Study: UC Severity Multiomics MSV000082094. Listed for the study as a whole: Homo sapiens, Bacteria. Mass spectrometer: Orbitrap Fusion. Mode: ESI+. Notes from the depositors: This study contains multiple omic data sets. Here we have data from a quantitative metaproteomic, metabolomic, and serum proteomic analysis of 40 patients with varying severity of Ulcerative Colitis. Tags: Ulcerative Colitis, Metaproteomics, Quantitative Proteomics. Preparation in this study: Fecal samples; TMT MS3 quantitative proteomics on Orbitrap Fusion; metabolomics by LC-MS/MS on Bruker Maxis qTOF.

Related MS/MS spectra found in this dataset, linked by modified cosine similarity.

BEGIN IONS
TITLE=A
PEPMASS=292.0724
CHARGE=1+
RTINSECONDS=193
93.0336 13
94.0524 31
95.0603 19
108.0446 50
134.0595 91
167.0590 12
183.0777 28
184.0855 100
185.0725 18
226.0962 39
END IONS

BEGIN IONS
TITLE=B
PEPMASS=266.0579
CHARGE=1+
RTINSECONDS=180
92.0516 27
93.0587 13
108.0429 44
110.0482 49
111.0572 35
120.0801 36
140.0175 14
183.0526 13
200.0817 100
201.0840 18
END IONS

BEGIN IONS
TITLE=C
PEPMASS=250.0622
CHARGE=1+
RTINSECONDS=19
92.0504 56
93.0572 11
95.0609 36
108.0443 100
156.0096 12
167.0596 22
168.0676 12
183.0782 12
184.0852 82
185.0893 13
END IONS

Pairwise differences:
A vs C: delta m/z 42.0101, +C2H2O
B vs C: delta m/z 15.9956, +O

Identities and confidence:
C: Level 2: Sulfapyridine | C11H11N3O2S | [M+H]+ | c1(NS(=O)(=O)c2ccc(N)cc2)ccccn1
A: Ion formula C13H14N3O3S+; adduct and structure open. Likely class: Benzene and substituted derivatives.
B: Level 3: C11H11N3O3S | [M+H]+ | 5-Hydroxysulfapyridine or isomer | Nc1ccc(S(=O)(=O)Nc2ccc(O)cn2)cc1. Class: Benzenoids > Benzene and substituted derivatives.
